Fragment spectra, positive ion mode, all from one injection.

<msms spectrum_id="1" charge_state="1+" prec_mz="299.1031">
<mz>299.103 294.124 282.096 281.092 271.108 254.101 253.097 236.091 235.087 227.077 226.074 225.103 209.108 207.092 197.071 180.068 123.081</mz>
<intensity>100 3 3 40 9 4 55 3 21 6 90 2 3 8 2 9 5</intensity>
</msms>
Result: C16H15N2O4+; most likely C16H14N2O4 as [M+H]+. No structure assigned. Class: Harmala alkaloids. RT 4.2 min.
Fragment ions: 299.103 C16H15N2O4+ precursor; 281.092 C16H13N2O3+ loss of H2O; 271.108 C15H15N2O3+ loss of CO; 253.097 C15H13N2O2+ loss of CH2O2; 235.087 C15H11N2O+ loss of CH2O2 + H2O; 226.074 C13H10N2O2+•; 207.092 C14H11N2+ loss of C2H4O4; 123.081 C8H11O+
Structure candidates for C16H14N2O4 [M+H]+, most likely first: CC(Cc1nc(C(=O)O)cc2c1[nH]c1ccccc12)C(=O)O (in silico): 15%; O=C(O)CCCc1nc(C(=O)O)cc2c1[nH]c1ccccc12 (in silico): 3%; none of these: 82%

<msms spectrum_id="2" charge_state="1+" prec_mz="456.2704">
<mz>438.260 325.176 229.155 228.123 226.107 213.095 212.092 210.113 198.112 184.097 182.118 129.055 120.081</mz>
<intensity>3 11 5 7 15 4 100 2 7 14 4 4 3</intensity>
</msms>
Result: C22H38N3O7+; most likely C22H37N3O7 as [M+H]+. No structure assigned. RT 4.2 min.
Fragment ions: 325.176 C16H25N2O5+; 229.155 C11H21N2O3+; 228.123 C11H18NO4+; 226.107 C11H16NO4+; 212.092 C10H14NO4+; 198.112 C10H16NO3+; 184.097 C9H14NO3+; 182.118 C10H16NO2+; 129.055 C6H9O3+

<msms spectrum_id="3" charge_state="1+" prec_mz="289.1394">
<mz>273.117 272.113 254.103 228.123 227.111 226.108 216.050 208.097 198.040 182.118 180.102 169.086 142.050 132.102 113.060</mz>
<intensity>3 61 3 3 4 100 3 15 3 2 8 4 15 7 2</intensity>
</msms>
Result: Composition C12H21N2O6+; not identified further. RT 4.2 min.
Fragment ions: 272.113 C12H18NO6+ loss of NH3; 226.108 C11H16NO4+ loss of CH5NO2; 208.097 C11H14NO3+ loss of CH7NO3; 180.102 C10H14NO2+; 169.086 C9H13O3+; 142.050 C6H8NO3+; 132.102 C6H14NO2+

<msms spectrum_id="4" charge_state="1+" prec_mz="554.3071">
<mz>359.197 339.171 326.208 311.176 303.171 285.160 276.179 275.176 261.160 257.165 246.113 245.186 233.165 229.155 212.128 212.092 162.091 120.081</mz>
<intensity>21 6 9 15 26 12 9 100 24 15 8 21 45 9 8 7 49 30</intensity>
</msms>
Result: C27H44N3O9+; most likely C27H43N3O9 as [M+H]+. No structure assigned. RT 4.3 min.
Fragment ions: 359.197 C20H27N2O4+; 326.208 C16H28N3O4+; 303.171 C17H23N2O3+; 285.160 C17H21N2O2+; 275.176 C16H23N2O2+; 261.160 C15H21N2O2+; 257.165 C16H21N2O+; 246.113 C14H16NO3+; 245.186 C12H25N2O3+; 233.165 C14H21N2O+; 229.155 C11H21N2O3+; 212.128 C11H18NO3+; 212.092 C10H14NO4+; 162.091 C10H12NO+

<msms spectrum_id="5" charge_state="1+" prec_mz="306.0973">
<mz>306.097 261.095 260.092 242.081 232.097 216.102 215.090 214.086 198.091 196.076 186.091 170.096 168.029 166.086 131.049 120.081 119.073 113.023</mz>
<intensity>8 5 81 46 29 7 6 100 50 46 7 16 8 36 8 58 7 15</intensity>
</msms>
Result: Composition C15H16NO6+; not identified further. Class: Carboxylic acids and derivatives. RT 4.3 min.
Fragment ions: 306.097 C15H16NO6+ precursor; 260.092 C14H14NO4+ loss of CH2O2; 242.081 C14H12NO3+ loss of CH2O2 + H2O; 232.097 C13H14NO3+ loss of C2H2O3; 216.102 C13H14NO2+ loss of C2H2O4; 214.086 C13H12NO2+ loss of C2H4O4; 198.091 C13H12NO+; 196.076 C13H10NO+; 186.091 C12H12NO+; 170.096 C12H12N+; 168.029 C7H6NO4+; 166.086 C9H12NO2+; 131.049 C9H7O+; 113.023 C5H5O3+

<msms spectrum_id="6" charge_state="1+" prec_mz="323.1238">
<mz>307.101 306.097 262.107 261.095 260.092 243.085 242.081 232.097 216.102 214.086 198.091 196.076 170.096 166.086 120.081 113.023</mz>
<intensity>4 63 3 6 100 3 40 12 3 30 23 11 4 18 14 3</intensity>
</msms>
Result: Composition C15H19N2O6+; not identified further. RT 4.3 min.
Fragment ions: 306.097 C15H16NO6+ loss of NH3; 260.092 C14H14NO4+ loss of CH5NO2; 242.081 C14H12NO3+ loss of CH7NO3; 232.097 C13H14NO3+ loss of C2H5NO3; 214.086 C13H12NO2+; 198.091 C13H12NO+; 196.076 C13H10NO+; 170.096 C12H12N+; 166.086 C9H12NO2+

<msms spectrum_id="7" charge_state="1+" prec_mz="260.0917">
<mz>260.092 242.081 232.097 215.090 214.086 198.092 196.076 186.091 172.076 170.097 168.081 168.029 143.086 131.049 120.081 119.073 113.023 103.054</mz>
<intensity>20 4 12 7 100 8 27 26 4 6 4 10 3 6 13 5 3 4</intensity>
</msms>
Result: Composition C14H14NO4+; not identified further. RT 4.3 min.
Fragment ions: 260.092 C14H14NO4+ precursor; 242.081 C14H12NO3+ loss of H2O; 232.097 C13H14NO3+ loss of CO; 214.086 C13H12NO2+ loss of CH2O2; 198.092 C13H12NO+ loss of CH2O3; 196.076 C13H10NO+ loss of CH2O2 + H2O; 186.091 C12H12NO+ loss of C2H2O3; 170.097 C12H12N+ loss of C2H2O4; 168.081 C12H10N+ loss of C2H4O4; 168.029 C7H6NO4+ loss of C7H8; 131.049 C9H7O+; 103.054 C8H7+

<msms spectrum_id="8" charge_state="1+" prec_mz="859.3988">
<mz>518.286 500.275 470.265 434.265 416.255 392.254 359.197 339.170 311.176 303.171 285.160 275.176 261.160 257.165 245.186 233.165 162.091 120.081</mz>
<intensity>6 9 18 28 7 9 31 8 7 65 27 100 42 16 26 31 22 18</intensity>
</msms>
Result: Not annotated. RT 4.3 min.

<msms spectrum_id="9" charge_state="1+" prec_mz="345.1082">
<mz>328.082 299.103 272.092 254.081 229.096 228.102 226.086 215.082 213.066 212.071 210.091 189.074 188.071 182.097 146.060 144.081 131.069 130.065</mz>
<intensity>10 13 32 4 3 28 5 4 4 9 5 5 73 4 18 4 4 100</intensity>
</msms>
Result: C17H17N2O6+; most likely C17H16N2O6 as [M+H]+. No structure assigned. RT 4.3 min.
Fragment ions: 328.082 C17H14NO6+ loss of NH3; 299.103 C16H15N2O4+ loss of CH2O2; 272.092 C15H14NO4+ loss of C2H3NO2; 254.081 C15H12NO3+ loss of C2H5NO3; 228.102 C14H14NO2+; 226.086 C14H12NO2+; 215.082 C12H11N2O2+; 213.066 C12H9N2O2+; 212.071 C13H10NO2+; 210.091 C14H12NO+; 188.071 C11H10NO2+; 146.060 C9H8NO+; 130.065 C9H8N+

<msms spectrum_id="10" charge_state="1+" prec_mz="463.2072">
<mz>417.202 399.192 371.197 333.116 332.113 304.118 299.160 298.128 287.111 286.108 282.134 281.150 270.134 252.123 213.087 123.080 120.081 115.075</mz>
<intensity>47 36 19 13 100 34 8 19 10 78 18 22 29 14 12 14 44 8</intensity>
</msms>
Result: C23H31N2O8+; most likely C23H30N2O8 as [M+H]+. No structure assigned. RT 4.3 min.
Fragment ions: 417.202 C22H29N2O6+ loss of CH2O2; 399.192 C22H27N2O5+ loss of CH2O2 + H2O; 371.197 C21H27N2O4+ loss of C2H4O4; 332.113 C17H18NO6+; 304.118 C16H18NO5+; 299.160 C14H23N2O5+; 298.128 C14H20NO6+; 286.108 C16H16NO4+; 282.134 C14H20NO5+; 281.150 C14H21N2O4+; 270.134 C13H20NO5+; 252.123 C13H18NO4+; 213.087 C9H13N2O4+; 123.080 C8H11O+; 115.075 C6H11O2+

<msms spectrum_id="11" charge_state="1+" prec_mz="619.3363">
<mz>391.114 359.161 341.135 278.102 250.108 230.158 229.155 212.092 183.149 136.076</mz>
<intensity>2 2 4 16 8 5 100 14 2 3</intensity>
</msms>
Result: No annotation. RT 4.3 min.

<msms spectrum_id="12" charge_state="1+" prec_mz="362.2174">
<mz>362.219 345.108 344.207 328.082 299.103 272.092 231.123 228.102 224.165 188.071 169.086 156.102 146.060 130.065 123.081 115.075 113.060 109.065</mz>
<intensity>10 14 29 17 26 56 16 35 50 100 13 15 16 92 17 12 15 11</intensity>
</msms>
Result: C17H32NO7+; most likely C17H31NO7 as [M+H]+. No structure assigned. RT 4.4 min.
Fragment ions: 362.219 C17H32NO7+ precursor; 344.207 C17H30NO6+ loss of H2O; 231.123 C11H19O5+; 224.165 C13H22NO2+; 188.071 C11H10NO2+; 169.086 C9H13O3+; 156.102 C8H14NO2+; 146.060 C9H8NO+; 130.065 C9H8N+; 123.081 C8H11O+; 115.075 C6H11O2+; 113.060 C6H9O2+; 109.065 C7H9O+

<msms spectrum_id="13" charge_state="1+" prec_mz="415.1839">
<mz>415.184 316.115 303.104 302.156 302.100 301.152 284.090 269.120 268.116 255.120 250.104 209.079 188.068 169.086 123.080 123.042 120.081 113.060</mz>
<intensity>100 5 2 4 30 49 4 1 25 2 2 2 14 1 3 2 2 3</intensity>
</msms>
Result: C20H28N2NaO6+; most likely C20H28N2O6 as [M+Na]+. No structure assigned. RT 4.4 min.
Fragment ions: 415.184 C20H28N2NaO6+ precursor; 316.115 C15H19NNaO5+ loss of C5H9NO; 302.100 C14H17NNaO5+; 301.152 C15H22N2NaO3+; 284.090 C14H15NNaO4+; 268.116 C11H19NNaO5+; 255.120 C11H20NaO5+; 209.079 C9H14NaO4+; 188.068 C9H11NNaO2+; 123.080 C8H11O+; 123.042 C5H8NaO2+; 113.060 C6H9O2+
Structure candidates for C20H28N2O6 [M+Na]+, most likely first: CC(C)CC(NC(=O)C(Cc1ccccc1)NC(=O)CCCC(=O)O)C(=O)O (in silico): 9%; CC(C)CC(NC(=O)CCCC(=O)O)C(=O)NC(Cc1ccccc1)C(=O)O (in silico): 5%; none of these: 86%

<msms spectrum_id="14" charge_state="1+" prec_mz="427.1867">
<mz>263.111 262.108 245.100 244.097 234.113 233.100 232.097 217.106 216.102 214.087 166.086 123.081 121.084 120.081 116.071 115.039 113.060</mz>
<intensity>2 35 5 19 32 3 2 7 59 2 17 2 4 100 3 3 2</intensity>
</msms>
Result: C23H27N2O6+; most likely C23H26N2O6 as [M+H]+. No structure assigned. Class: Carboxylic acids and derivatives. RT 4.4 min.
Fragment ions: 262.108 C14H16NO4+; 244.097 C14H14NO3+; 234.113 C13H16NO3+; 216.102 C13H14NO2+; 166.086 C9H12NO2+

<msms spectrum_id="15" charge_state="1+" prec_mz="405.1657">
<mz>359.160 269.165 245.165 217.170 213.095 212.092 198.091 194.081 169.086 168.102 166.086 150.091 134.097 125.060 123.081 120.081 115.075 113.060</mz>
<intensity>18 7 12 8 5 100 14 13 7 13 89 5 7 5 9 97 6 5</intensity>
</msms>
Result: C20H25N2O7+; most likely C20H24N2O7 as [M+H]+. No structure assigned. RT 4.6 min.
Fragment ions: 359.160 C19H23N2O5+ loss of CH2O2; 269.165 C17H21N2O+; 245.165 C15H21N2O+; 217.170 C14H21N2+; 212.092 C10H14NO4+; 198.091 C13H12NO+; 194.081 C10H12NO3+; 169.086 C9H13O3+; 168.102 C9H14NO2+; 166.086 C9H12NO2+; 150.091 C9H12NO+; 134.097 C9H12N+; 125.060 C7H9O2+; 123.081 C8H11O+; 115.075 C6H11O2+; 113.060 C6H9O2+

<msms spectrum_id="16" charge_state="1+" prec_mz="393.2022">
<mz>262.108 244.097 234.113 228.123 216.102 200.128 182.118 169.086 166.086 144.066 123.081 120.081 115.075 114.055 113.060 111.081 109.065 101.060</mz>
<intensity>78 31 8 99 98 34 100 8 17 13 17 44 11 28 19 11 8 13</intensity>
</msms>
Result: C20H29N2O6+; most likely C20H28N2O6 as [M+H]+. No structure assigned. Class: Carboxylic acids and derivatives. RT 4.6 min.
Fragment ions: 262.108 C14H16NO4+; 244.097 C14H14NO3+; 234.113 C13H16NO3+; 228.123 C11H18NO4+; 216.102 C13H14NO2+; 200.128 C10H18NO3+; 182.118 C10H16NO2+; 169.086 C9H13O3+; 166.086 C9H12NO2+; 144.066 C6H10NO3+; 123.081 C8H11O+; 115.075 C6H11O2+; 114.055 C5H8NO2+; 113.060 C6H9O2+; 111.081 C7H11O+; 109.065 C7H9O+; 101.060 C5H9O2+

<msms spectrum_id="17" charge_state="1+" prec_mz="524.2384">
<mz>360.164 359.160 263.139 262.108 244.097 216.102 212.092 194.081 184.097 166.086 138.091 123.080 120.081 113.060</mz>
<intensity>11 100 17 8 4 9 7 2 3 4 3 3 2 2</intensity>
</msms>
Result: C28H34N3O7+; most likely C28H33N3O7 as [M+H]+. No structure assigned. Class: Carboxylic acids and derivatives. RT 4.6 min.
Fragment ions: 359.160 C19H23N2O5+; 263.139 C14H19N2O3+; 262.108 C14H16NO4+; 216.102 C13H14NO2+; 212.092 C10H14NO4+; 166.086 C9H12NO2+

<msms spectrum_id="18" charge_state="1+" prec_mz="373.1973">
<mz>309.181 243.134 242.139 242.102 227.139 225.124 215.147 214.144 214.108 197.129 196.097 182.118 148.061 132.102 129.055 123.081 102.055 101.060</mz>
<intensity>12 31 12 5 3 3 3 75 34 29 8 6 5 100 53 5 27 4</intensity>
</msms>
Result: C17H29N2O7+; most likely C17H28N2O7 as [M+H]+. No structure assigned. RT 4.8 min.
Fragment ions: 309.181 C16H25N2O4+ loss of CH2O2 + H2O; 243.134 C11H19N2O4+; 242.139 C12H20NO4+; 242.102 C11H16NO5+; 214.144 C11H20NO3+; 214.108 C10H16NO4+; 197.129 C10H17N2O2+; 196.097 C10H14NO3+; 182.118 C10H16NO2+; 148.061 C5H10NO4+; 132.102 C6H14NO2+; 129.055 C6H9O3+; 123.081 C8H11O+; 102.055 C4H8NO2+

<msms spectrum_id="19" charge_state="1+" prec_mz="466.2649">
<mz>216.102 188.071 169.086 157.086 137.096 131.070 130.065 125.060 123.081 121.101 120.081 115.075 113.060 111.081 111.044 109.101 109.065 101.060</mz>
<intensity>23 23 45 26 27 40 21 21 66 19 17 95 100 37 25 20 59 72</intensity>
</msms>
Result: Composition C21H40NO10+; not identified further. RT 4.8 min.
Fragment ions: 216.102 C13H14NO2+; 188.071 C11H10NO2+; 169.086 C9H13O3+; 157.086 C8H13O3+; 137.096 C9H13O+; 131.070 C6H11O3+; 125.060 C7H9O2+; 123.081 C8H11O+; 121.101 C9H13+; 115.075 C6H11O2+; 113.060 C6H9O2+; 111.081 C7H11O+; 111.044 C6H7O2+; 109.101 C8H13+; 109.065 C7H9O+; 101.060 C5H9O2+

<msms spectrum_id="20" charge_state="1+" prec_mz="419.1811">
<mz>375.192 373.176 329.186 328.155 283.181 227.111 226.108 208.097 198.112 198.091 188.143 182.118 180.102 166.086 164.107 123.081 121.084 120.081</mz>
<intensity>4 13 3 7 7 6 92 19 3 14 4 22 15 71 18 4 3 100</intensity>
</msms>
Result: Composition C21H27N2O7+; not identified further. Class: Carboxylic acids and derivatives. RT 4.8 min.
Fragment ions: 373.176 C20H25N2O5+ loss of CH2O2; 328.155 C19H22NO4+ loss of C2H5NO3; 283.181 C18H23N2O+; 226.108 C11H16NO4+; 208.097 C11H14NO3+; 198.091 C13H12NO+; 182.118 C10H16NO2+; 180.102 C10H14NO2+; 166.086 C9H12NO2+; 164.107 C10H14NO+; 123.081 C8H11O+

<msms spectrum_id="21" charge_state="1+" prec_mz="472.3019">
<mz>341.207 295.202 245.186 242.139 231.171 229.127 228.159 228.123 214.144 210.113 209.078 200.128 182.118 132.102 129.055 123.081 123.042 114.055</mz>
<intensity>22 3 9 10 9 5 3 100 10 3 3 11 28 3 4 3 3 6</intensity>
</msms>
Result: C23H42N3O7+; most likely C23H41N3O7 as [M+H]+. No structure assigned. RT 4.9 min.
Fragment ions: 341.207 C17H29N2O5+; 245.186 C12H25N2O3+; 242.139 C12H20NO4+; 231.171 C11H23N2O3+; 228.123 C11H18NO4+; 214.144 C11H20NO3+; 200.128 C10H18NO3+; 182.118 C10H16NO2+; 114.055 C5H8NO2+

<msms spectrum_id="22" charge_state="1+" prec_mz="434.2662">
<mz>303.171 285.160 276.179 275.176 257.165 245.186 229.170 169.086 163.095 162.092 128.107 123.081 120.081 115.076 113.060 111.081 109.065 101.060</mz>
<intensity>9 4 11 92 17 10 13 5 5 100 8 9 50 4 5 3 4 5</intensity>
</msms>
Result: C23H36N3O5+; most likely C23H35N3O5 as [M+H]+. No structure assigned. RT 4.9 min.
Fragment ions: 303.171 C17H23N2O3+; 275.176 C16H23N2O2+; 257.165 C16H21N2O+; 245.186 C12H25N2O3+; 229.170 C15H21N2+; 169.086 C9H13O3+; 162.092 C10H12NO+; 128.107 C7H14NO+; 123.081 C8H11O+; 115.076 C6H11O2+; 113.060 C6H9O2+; 109.065 C7H9O+; 101.060 C5H9O2+

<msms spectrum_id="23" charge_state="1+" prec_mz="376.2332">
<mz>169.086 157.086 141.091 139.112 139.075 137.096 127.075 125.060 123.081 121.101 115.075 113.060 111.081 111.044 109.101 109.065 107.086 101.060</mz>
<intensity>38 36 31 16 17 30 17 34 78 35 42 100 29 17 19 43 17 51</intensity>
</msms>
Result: C18H34NO7+; most likely C18H30O7 as [M+NH4]+. No structure assigned. RT 5.0 min.
Fragment ions: 169.086 C9H13O3+; 157.086 C8H13O3+; 141.091 C8H13O2+; 139.112 C9H15O+; 139.075 C8H11O2+; 137.096 C9H13O+; 127.075 C7H11O2+; 125.060 C7H9O2+; 123.081 C8H11O+; 121.101 C9H13+; 115.075 C6H11O2+; 113.060 C6H9O2+; 111.081 C7H11O+; 111.044 C6H7O2+; 109.101 C8H13+; 109.065 C7H9O+; 107.086 C8H11+; 101.060 C5H9O2+

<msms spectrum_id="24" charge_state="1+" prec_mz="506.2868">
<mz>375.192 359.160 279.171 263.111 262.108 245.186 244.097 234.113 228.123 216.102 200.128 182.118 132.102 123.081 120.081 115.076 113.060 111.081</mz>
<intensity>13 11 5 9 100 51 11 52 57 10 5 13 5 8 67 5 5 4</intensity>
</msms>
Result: C26H40N3O7+; most likely C26H39N3O7 as [M+H]+. No structure assigned. RT 5.1 min.
Fragment ions: 375.192 C20H27N2O5+; 359.160 C19H23N2O5+; 279.171 C15H23N2O3+; 262.108 C14H16NO4+; 245.186 C12H25N2O3+; 244.097 C14H14NO3+; 234.113 C13H16NO3+; 228.123 C11H18NO4+; 216.102 C13H14NO2+; 200.128 C10H18NO3+; 182.118 C10H16NO2+; 132.102 C6H14NO2+; 123.081 C8H11O+; 115.076 C6H11O2+; 113.060 C6H9O2+; 111.081 C7H11O+

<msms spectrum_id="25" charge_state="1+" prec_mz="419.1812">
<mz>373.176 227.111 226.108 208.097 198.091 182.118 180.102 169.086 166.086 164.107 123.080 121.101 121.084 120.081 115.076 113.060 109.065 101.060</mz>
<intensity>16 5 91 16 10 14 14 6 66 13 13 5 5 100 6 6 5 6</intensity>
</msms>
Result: C21H27N2O7+; most likely C21H26N2O7 as [M+H]+. No structure assigned. RT 5.2 min.
Fragment ions: 373.176 C20H25N2O5+ loss of CH2O2; 226.108 C11H16NO4+; 208.097 C11H14NO3+; 198.091 C13H12NO+; 182.118 C10H16NO2+; 180.102 C10H14NO2+; 169.086 C9H13O3+; 166.086 C9H12NO2+; 164.107 C10H14NO+; 123.080 C8H11O+; 121.101 C9H13+; 115.076 C6H11O2+; 113.060 C6H9O2+; 109.065 C7H9O+; 101.060 C5H9O2+

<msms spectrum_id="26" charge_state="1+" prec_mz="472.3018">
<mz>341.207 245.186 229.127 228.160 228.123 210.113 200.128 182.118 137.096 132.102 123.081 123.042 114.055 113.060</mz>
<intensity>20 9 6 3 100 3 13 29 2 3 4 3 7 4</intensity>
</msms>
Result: C23H42N3O7+; most likely C23H41N3O7 as [M+H]+. No structure assigned. RT 5.2 min.
Fragment ions: 341.207 C17H29N2O5+; 245.186 C12H25N2O3+; 228.123 C11H18NO4+; 200.128 C10H18NO3+; 182.118 C10H16NO2+; 114.055 C5H8NO2+

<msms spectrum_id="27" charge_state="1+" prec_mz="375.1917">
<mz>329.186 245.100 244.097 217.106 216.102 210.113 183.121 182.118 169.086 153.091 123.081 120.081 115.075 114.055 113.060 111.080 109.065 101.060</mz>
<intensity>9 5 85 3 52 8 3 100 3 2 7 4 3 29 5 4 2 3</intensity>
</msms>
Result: C20H27N2O5+; most likely C20H26N2O5 as [M+H]+. No structure assigned. Class: Carboxylic acids and derivatives. RT 5.3 min.
Fragment ions: 329.186 C19H25N2O3+ loss of CH2O2; 244.097 C14H14NO3+; 216.102 C13H14NO2+; 210.113 C11H16NO3+; 182.118 C10H16NO2+; 123.081 C8H11O+; 114.055 C5H8NO2+; 113.060 C6H9O2+

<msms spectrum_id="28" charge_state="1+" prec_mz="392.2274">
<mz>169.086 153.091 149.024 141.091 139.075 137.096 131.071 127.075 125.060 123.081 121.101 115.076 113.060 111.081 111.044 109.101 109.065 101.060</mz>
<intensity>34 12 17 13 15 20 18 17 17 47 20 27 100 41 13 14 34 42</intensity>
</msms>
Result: C18H34NO8+; most likely C18H30O8 as [M+NH4]+. No structure assigned. RT 5.4 min.
Fragment ions: 169.086 C9H13O3+; 153.091 C9H13O2+; 149.024 C8H5O3+; 141.091 C8H13O2+; 139.075 C8H11O2+; 137.096 C9H13O+; 131.071 C6H11O3+; 127.075 C7H11O2+; 125.060 C7H9O2+; 123.081 C8H11O+; 121.101 C9H13+; 115.076 C6H11O2+; 113.060 C6H9O2+; 111.081 C7H11O+; 111.044 C6H7O2+; 109.101 C8H13+; 109.065 C7H9O+; 101.060 C5H9O2+

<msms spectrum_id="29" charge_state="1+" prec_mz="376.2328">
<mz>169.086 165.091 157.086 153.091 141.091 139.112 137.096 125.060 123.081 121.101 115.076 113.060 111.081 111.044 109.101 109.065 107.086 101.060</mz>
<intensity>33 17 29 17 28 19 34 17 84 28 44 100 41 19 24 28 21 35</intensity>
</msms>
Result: C18H34NO7+; most likely C18H30O7 as [M+NH4]+. No structure assigned. RT 5.5 min.
Fragment ions: 169.086 C9H13O3+; 165.091 C10H13O2+; 157.086 C8H13O3+; 153.091 C9H13O2+; 141.091 C8H13O2+; 139.112 C9H15O+; 137.096 C9H13O+; 125.060 C7H9O2+; 123.081 C8H11O+; 121.101 C9H13+; 115.076 C6H11O2+; 113.060 C6H9O2+; 111.081 C7H11O+; 111.044 C6H7O2+; 109.101 C8H13+; 109.065 C7H9O+; 107.086 C8H11+; 101.060 C5H9O2+

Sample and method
Species: Bacillus sp. BC15
MS platform: Q Exactive
Preparation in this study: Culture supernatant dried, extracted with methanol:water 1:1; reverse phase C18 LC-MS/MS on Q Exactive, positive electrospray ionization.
Strain: Bacillus sp. BC15
Extract: methanol-water (1:1)
Medium: R2A
Material: culture supernatant
Method: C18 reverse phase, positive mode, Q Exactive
Title: Populus trees 153 microbial isolates
Repository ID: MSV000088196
